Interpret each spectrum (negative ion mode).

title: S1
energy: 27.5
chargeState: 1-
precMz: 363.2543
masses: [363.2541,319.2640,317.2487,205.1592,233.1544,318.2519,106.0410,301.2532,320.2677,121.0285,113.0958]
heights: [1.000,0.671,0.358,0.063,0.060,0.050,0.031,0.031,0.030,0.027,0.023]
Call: Ion formula C22H35O4-; adduct and structure open. Estimated probability 1.00.
Annotated peaks: 205.1592 C14H21O- loss of C8H14O3; 233.1544 C15H21O2- loss of C7H14O2; 301.2532 C21H33O- loss of CH2O3; 317.2487 C21H33O2- loss of CH2O2; 319.2640 C21H35O2- loss of CO2; 363.2541 precursor

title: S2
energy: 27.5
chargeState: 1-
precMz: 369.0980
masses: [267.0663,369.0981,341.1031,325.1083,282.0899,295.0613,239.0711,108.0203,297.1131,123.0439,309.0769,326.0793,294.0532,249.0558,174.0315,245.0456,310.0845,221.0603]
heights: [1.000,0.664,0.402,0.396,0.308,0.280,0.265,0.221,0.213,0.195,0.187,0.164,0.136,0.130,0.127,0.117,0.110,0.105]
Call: Ion formula C20H17O7-; adduct and structure open. Estimated probability 1.00.
Annotated peaks: 174.0315 C10H6O3-•; 221.0603 C15H9O2- loss of C5H8O5; 239.0711 C15H11O3- loss of C5H6O4; 245.0456 C13H9O5- loss of C7H8O2; 249.0558 C16H9O3- loss of C4H8O4; 267.0663 C16H11O4- loss of C4H6O3; 282.0899 C17H14O4-•; 294.0532 C17H10O5-•; 295.0613 C17H11O5- loss of C3H6O2; 297.1131 C18H17O4- loss of C2O3; 309.0769 C18H13O5- loss of C2H4O2; 310.0845 C18H14O5-•; 325.1083 C19H17O5- loss of CO2; 326.0793 C18H14O6-•; 341.1031 C19H17O6- loss of CO; 369.0981 precursor

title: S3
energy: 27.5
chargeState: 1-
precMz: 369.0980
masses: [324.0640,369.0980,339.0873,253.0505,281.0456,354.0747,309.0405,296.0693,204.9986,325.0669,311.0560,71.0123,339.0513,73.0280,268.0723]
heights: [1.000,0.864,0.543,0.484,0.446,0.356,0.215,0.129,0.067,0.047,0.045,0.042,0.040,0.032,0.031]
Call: Ion formula C20H17O7-; adduct and structure open. Estimated probability 1.00.
Annotated peaks: 253.0505 C15H9O4- loss of C5H8O3; 281.0456 C16H9O5- loss of C4H8O2; 296.0693 C17H12O5-•; 309.0405 C17H9O6- loss of C3H8O; 311.0560 C17H11O6- loss of C3H6O; 324.0640 C18H12O6-•; 339.0513 C18H11O7- loss of C2H6; 339.0873 C19H15O6- loss of CH2O; 354.0747 C19H14O7-•; 369.0980 precursor

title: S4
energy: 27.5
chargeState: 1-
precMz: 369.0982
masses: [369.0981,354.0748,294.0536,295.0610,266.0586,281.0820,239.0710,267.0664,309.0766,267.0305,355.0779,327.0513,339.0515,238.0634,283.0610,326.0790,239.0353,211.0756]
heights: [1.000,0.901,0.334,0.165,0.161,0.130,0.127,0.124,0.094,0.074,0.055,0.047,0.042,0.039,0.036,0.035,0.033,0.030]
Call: Ion formula C20H17O7-; adduct and structure open. Estimated probability 1.00.
Annotated peaks: 239.0710 C15H11O3- loss of C5H6O4; 266.0586 C16H10O4-•; 267.0664 C16H11O4- loss of C4H6O3; 281.0820 C17H13O4- loss of C3H4O3; 294.0536 C17H10O5-•; 295.0610 C17H11O5- loss of C3H6O2; 309.0766 C18H13O5- loss of C2H4O2; 327.0513 C17H11O7- loss of C3H6; 339.0515 C18H11O7- loss of C2H6; 354.0748 C19H14O7-•; 369.0981 precursor

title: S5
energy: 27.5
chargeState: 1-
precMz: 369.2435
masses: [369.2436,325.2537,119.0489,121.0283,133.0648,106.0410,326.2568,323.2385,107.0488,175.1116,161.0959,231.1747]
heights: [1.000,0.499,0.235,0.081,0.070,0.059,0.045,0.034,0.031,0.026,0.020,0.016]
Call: Ion formula C24H33O3-; adduct and structure open. Class: Benzene and substituted derivatives. Estimated probability 1.00.
Annotated peaks: 323.2385 C23H31O- loss of CH2O2; 325.2537 C23H33O- loss of CO2; 369.2436 precursor

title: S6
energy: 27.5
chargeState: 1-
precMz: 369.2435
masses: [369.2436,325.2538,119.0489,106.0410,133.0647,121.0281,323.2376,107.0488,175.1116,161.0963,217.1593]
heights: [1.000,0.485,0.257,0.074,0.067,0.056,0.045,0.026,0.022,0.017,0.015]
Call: Ion formula C24H33O3-; adduct and structure open. Class: Benzene and substituted derivatives. Estimated probability 1.00.
Annotated peaks: 323.2376 C23H31O- loss of CH2O2; 325.2538 C23H33O- loss of CO2; 369.2436 precursor

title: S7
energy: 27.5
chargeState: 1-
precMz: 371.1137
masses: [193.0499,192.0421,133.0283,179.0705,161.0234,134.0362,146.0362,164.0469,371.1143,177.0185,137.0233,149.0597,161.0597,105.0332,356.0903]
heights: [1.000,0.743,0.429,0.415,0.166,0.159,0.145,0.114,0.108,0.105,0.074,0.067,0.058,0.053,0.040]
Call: Ion formula C20H19O7-; adduct and structure open. Estimated probability 1.00.
Annotated peaks: 192.0421 C10H8O4-•; 193.0499 C10H9O4- loss of C10H10O3; 371.1143 precursor

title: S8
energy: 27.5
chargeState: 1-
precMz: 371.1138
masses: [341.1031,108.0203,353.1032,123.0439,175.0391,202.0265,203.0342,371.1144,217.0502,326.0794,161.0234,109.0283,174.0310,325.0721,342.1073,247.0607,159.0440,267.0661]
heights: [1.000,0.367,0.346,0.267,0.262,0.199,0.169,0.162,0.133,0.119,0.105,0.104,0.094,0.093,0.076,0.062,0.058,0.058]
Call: Ion formula C20H19O7-; adduct and structure open. Estimated probability 0.98.
Annotated peaks: 202.0265 C11H6O4-•; 203.0342 C11H7O4- loss of C9H12O3; 217.0502 C12H9O4- loss of C8H10O3; 247.0607 C13H11O5- loss of C7H8O2; 267.0661 C16H11O4- loss of C4H8O3; 325.0721 C18H13O6- loss of C2H6O; 326.0794 C18H14O6-•; 341.1031 C19H17O6- loss of CH2O; 353.1032 C20H17O6- loss of H2O; 371.1144 precursor

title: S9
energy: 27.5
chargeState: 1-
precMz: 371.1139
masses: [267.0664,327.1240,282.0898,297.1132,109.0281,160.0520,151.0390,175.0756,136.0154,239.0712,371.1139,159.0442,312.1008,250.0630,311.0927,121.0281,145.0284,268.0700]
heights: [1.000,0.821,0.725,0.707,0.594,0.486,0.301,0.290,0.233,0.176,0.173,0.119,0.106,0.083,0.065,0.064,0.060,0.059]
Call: Ion formula C20H19O7-; adduct and structure open. Estimated probability 1.00.
Annotated peaks: 239.0712 C15H11O3- loss of C5H8O4; 267.0664 C16H11O4- loss of C4H8O3; 282.0898 C17H14O4-•; 297.1132 C18H17O4- loss of C2H2O3; 311.0927 C18H15O5- loss of C2H4O2; 312.1008 C18H16O5-•; 327.1240 C19H19O5- loss of CO2; 371.1139 precursor

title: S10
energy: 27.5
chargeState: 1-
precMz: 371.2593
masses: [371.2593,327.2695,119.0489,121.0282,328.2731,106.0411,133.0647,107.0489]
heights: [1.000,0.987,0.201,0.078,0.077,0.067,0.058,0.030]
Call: Ion formula C24H35O3-; adduct and structure open. Class: Benzene and substituted derivatives. Estimated probability 1.00.
Annotated peaks: 327.2695 C23H35O- loss of CO2; 371.2593 precursor

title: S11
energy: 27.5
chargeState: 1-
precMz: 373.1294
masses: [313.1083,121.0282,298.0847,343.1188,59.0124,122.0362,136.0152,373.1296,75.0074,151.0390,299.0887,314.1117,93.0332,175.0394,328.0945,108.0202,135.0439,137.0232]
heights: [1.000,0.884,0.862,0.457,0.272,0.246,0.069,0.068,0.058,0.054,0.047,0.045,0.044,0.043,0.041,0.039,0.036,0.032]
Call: Ion formula C20H21O7-; adduct and structure open. Estimated probability 0.99.
Annotated peaks: 175.0394 C10H7O3- loss of C10H14O4; 298.0847 C17H14O5-•; 313.1083 C18H17O5- loss of C2H4O2; 343.1188 C19H19O6- loss of CH2O; 373.1296 precursor

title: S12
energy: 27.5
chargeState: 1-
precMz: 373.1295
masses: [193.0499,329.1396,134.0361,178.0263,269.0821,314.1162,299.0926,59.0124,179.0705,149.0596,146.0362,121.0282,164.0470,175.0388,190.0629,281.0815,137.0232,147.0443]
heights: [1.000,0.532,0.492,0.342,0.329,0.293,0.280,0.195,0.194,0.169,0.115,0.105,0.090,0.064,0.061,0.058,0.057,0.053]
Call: Ion formula C20H21O7-; adduct and structure open. Class: Cinnamic acids and derivatives. Estimated probability 0.97.
Annotated peaks: 193.0499 C10H9O4- loss of C10H12O3; 269.0821 C16H13O4- loss of C4H8O3; 281.0815 C17H13O4- loss of C3H8O3; 299.0926 C17H15O5- loss of C3H6O2; 314.1162 C18H18O5-•; 329.1396 C19H21O5- loss of CO2

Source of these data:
Source given for the study: Ginkgo biloba
Acquired on: Q Exactive
Dataset: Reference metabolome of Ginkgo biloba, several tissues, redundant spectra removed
